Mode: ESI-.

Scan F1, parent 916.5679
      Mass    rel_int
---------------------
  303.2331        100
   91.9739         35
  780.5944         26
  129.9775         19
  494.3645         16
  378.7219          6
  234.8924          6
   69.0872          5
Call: Unassigned. tR 15.1 min. CE 27.5.

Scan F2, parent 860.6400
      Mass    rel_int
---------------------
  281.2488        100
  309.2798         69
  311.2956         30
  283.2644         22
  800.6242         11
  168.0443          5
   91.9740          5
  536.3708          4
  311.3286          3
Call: Level 3: PC 38:1 | C46H90NO8P | [M+HCOO]-. tR 15.2 min. CE 27.5.
Fragment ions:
  800.6242: C45H87NO8P- loss of C2H4O2
  536.3708: C27H55NO7P-
  311.2956: C20H39O2-
  309.2798: C20H37O2-
  283.2644: C18H35O2-
  281.2488: C18H33O2-
  168.0443: C4H11NO4P-

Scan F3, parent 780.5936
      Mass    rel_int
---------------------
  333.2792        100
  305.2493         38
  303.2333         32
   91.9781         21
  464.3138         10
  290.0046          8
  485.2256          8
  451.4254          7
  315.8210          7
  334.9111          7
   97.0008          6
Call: Likely formula C45H84NO7P ([M-H]-, ion C45H83NO7P-). Class: Glycerophospholipids. tR 15.4 min. CE 27.5.
Fragment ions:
  464.3138: C23H47NO6P-
  333.2792: C22H37O2-
  305.2493: C20H33O2-
  303.2333: C20H31O2-

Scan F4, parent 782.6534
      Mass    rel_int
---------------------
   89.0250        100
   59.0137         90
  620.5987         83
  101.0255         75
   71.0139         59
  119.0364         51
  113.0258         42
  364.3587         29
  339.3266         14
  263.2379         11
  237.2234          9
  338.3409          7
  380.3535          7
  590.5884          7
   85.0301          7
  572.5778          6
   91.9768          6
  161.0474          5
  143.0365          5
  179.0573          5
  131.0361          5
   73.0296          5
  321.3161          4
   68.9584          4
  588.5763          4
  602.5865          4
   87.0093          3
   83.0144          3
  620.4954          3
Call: [M-H]- of HexCer 40:1;O2, C46H89NO8. tR 15.4 min. CE 27.5.
Fragment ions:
  620.5987: C40H78NO3- loss of C6H10O5
  590.5884: C39H76NO2- loss of C7H12O6
  572.5778: C39H74NO-
  380.3535: C24H46NO2-
  364.3587: C24H46NO-
  339.3266: C22H43O2-
  321.3161: C22H41O-
  263.2379: C18H31O-
  237.2234: C16H29O-
  179.0573: C6H11O6-
  161.0474: C6H9O5-
  143.0365: C6H7O4-
  131.0361: C5H7O4-
  119.0364: C4H7O4-
  113.0258: C5H5O3-
  101.0255: C4H5O3-
  89.0250: C3H5O3-
  85.0301: C4H5O2-
  73.0296: C3H5O2-
  71.0139: C3H3O2-
  59.0137: C2H3O2-

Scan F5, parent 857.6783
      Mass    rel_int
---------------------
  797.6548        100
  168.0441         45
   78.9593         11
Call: [M+HCOO]- of SM 42:2;O2, C47H93N2O6P. tR 15.6 min. CE 27.5.
Fragment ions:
  797.6548: C46H90N2O6P- loss of C2H4O2
  168.0441: C4H11NO4P-
  78.9593: O3P-

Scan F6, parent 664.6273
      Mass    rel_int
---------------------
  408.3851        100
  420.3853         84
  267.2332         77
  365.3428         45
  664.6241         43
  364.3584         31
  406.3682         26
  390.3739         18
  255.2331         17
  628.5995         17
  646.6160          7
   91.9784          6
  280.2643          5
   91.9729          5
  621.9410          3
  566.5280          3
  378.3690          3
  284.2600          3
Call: The ion is C42H82NO4-. Class: Sphingolipids. tR 15.7 min. CE 27.5.
Fragment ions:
  664.6241: precursor
  646.6160: C42H80NO3- loss of H2O
  420.3853: C27H50NO2-
  408.3851: C26H50NO2-
  406.3682: C26H48NO2-
  390.3739: C26H48NO-
  365.3428: C24H45O2-
  364.3584: C24H46NO-
  280.2643: C18H34NO-
  267.2332: C17H31O2-
  255.2331: C16H31O2-

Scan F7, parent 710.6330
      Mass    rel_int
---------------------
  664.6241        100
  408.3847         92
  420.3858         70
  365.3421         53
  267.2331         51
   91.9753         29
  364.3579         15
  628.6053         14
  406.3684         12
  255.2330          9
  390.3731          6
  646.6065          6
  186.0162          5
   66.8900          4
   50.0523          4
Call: The ion is C43H84NO6-. Class: Sphingolipids. Another ion of the same compound would help confirm this. tR 15.7 min. CE 27.5.
Fragment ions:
  664.6241: C42H82NO4- loss of CH2O2
  646.6065: C38H80NO6- loss of C5H4
  628.6053: C42H78NO2- loss of CH6O4
  420.3858: C27H50NO2-
  408.3847: C26H50NO2-
  406.3684: C26H48NO2-
  390.3731: C26H48NO-
  365.3421: C24H45O2-
  364.3579: C24H46NO-
  267.2331: C17H31O2-
  255.2330: C16H31O2-

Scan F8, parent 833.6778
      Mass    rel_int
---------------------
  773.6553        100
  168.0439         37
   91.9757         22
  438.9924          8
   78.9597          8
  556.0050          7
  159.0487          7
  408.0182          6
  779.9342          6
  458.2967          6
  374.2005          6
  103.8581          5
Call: SM 40:0;O2, C45H93N2O6P, [M+HCOO]-; sphingomyelin by its class-specific fragments. tR 15.8 min. CE 27.5.
Fragment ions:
  773.6553: C44H90N2O6P- loss of C2H4O2
  168.0439: C4H11NO4P-
  78.9597: O3P-

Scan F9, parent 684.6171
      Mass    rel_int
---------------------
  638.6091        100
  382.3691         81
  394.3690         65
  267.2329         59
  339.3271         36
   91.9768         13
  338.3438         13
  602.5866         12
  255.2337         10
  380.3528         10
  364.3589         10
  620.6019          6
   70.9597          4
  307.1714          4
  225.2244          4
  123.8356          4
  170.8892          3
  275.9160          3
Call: The ion is C41H82NO6-. Class: Sphingolipids. tR 15.9 min. CE 27.5.
Fragment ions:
  638.6091: C40H80NO4- loss of CH2O2
  620.6019: C40H78NO3- loss of CH2O2 + H2O
  602.5866: C40H76NO2- loss of CH6O4
  394.3690: C25H48NO2-
  382.3691: C24H48NO2-
  380.3528: C24H46NO2-
  364.3589: C24H46NO-
  339.3271: C22H43O2-
  338.3438: C22H44NO-
  267.2329: C17H31O2-
  255.2337: C16H31O2-

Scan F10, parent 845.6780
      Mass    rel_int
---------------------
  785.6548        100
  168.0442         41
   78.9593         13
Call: Likely formula C46H93N2O6P ([M+HCOO]-, ion C47H94N2O8P-). Class: Sphingolipids. tR 16.1 min. CE 27.5.
Fragment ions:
  785.6548: C45H90N2O6P- loss of C2H4O2
  168.0442: C4H11NO4P-
  78.9593: O3P-

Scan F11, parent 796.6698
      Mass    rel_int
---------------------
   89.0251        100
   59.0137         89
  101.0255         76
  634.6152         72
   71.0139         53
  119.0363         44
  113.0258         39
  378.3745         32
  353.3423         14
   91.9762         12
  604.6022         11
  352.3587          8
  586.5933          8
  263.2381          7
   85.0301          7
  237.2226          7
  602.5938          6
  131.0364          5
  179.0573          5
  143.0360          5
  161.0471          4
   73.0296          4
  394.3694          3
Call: [M-H]- of HexCer 41:1;O2, C47H91NO8. tR 16.2 min. CE 27.5.
Fragment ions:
  634.6152: C41H80NO3- loss of C6H10O5
  604.6022: C40H78NO2- loss of C7H12O6
  602.5938: C40H76NO2- loss of C7H14O6
  586.5933: C40H76NO-
  378.3745: C25H48NO-
  353.3423: C23H45O2-
  352.3587: C23H46NO-
  263.2381: C18H31O-
  237.2226: C16H29O-
  179.0573: C6H11O6-
  143.0360: C6H7O4-
  131.0364: C5H7O4-
  119.0363: C4H7O4-
  113.0258: C5H5O3-
  101.0255: C4H5O3-
  89.0251: C3H5O3-
  85.0301: C4H5O2-
  71.0139: C3H3O2-
  59.0137: C2H3O2-

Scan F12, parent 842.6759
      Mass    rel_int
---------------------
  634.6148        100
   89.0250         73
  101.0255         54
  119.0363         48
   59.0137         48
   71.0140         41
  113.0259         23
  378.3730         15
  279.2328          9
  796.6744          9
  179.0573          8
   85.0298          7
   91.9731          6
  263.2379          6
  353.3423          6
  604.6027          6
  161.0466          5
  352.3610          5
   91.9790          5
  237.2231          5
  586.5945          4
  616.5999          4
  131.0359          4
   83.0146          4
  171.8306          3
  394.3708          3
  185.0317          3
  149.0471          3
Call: The ion is C48H92NO10-. tR 16.3 min. CE 27.5.
Fragment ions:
  796.6744: C47H90NO8- loss of CH2O2
  634.6148: C41H80NO3-
  604.6027: C40H78NO2-
  378.3730: C25H48NO-
  353.3423: C23H45O2-
  352.3610: C23H46NO-
  279.2328: C18H31O2-
  263.2379: C18H31O-
  237.2231: C16H29O-
  179.0573: C6H11O6-
  161.0466: C6H9O5-
  119.0363: C4H7O4-
  113.0259: C5H5O3-
  101.0255: C4H5O3-
  89.0250: C3H5O3-
  85.0298: C4H5O2-
  71.0140: C3H3O2-
  59.0137: C2H3O2-

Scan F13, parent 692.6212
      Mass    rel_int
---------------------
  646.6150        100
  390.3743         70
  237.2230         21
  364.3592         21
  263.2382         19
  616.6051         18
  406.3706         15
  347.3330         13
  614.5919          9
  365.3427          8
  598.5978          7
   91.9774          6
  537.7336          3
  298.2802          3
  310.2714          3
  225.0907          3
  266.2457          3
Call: The ion is C43H82NO5-. Class: Sphingolipids. tR 16.5 min. CE 27.5.
Fragment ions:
  646.6150: C42H80NO3- loss of CH2O2
  616.6051: C41H78NO2- loss of C2H4O3
  614.5919: C41H76NO2- loss of C2H6O3
  598.5978: C41H76NO- loss of C2H6O4
  406.3706: C26H48NO2-
  390.3743: C26H48NO-
  365.3427: C24H45O2-
  364.3592: C24H46NO-
  347.3330: C24H43O-
  263.2382: C18H31O-
  237.2230: C16H29O-

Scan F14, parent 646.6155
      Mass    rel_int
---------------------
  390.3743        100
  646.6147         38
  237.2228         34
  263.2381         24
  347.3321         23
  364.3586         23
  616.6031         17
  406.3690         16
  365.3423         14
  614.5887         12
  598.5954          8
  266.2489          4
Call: The ion is C42H80NO3-. Class: Sphingolipids. tR 16.5 min. CE 27.5.
Fragment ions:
  646.6147: precursor
  616.6031: C41H78NO2- loss of CH2O
  614.5887: C41H76NO2- loss of CH4O
  598.5954: C41H76NO- loss of CH4O2
  406.3690: C26H48NO2-
  390.3743: C26H48NO-
  365.3423: C24H45O2-
  364.3586: C24H46NO-
  347.3321: C24H43O-
  266.2489: C17H32NO-
  263.2381: C18H31O-
  237.2228: C16H29O-

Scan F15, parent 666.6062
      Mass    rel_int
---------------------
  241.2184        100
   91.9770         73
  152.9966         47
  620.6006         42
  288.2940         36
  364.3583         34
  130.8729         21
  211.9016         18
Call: The ion is C41H80NO5-. Class: Sphingolipids. Another ion of the same compound would help confirm this. tR 16.6 min. CE 27.5.
Fragment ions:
  620.6006: C40H78NO3- loss of CH2O2
  364.3583: C24H46NO-
  288.2940: C17H38NO2-
  241.2184: C15H29O2-

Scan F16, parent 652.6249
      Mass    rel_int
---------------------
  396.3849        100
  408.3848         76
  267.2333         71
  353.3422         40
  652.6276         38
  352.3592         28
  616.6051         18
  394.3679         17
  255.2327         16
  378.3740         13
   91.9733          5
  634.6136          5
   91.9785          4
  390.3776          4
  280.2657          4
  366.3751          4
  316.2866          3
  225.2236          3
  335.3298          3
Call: The ion is C41H82NO4-. Class: Sphingolipids. tR 16.7 min. CE 27.5.
Fragment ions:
  652.6276: precursor
  634.6136: C41H80NO3- loss of H2O
  616.6051: C41H78NO2- loss of 2 H2O
  408.3848: C26H50NO2-
  396.3849: C25H50NO2-
  394.3679: C25H48NO2-
  378.3740: C25H48NO-
  353.3422: C23H45O2-
  352.3592: C23H46NO-
  267.2333: C17H31O2-
  255.2327: C16H31O2-

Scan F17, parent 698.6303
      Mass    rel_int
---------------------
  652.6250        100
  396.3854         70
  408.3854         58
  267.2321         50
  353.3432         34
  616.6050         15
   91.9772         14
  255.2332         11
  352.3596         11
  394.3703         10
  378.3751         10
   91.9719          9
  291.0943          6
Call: The ion is C42H84NO6-. Class: Sphingolipids. tR 16.7 min. CE 27.5.
Fragment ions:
  652.6250: C41H82NO4- loss of CH2O2
  616.6050: C41H78NO2- loss of CH6O4
  408.3854: C26H50NO2-
  396.3854: C25H50NO2-
  394.3703: C25H48NO2-
  378.3751: C25H48NO-
  353.3432: C23H45O2-
  352.3596: C23H46NO-
  267.2321: C17H31O2-
  255.2332: C16H31O2-

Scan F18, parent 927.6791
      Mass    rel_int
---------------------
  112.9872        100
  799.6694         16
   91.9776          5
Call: The ion is C49H97N2NaO10P-. Another ion of the same compound would help confirm this. tR 16.8 min. CE 27.5.

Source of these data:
MS platform: Thermo Q Exactive Orbitrap
Sample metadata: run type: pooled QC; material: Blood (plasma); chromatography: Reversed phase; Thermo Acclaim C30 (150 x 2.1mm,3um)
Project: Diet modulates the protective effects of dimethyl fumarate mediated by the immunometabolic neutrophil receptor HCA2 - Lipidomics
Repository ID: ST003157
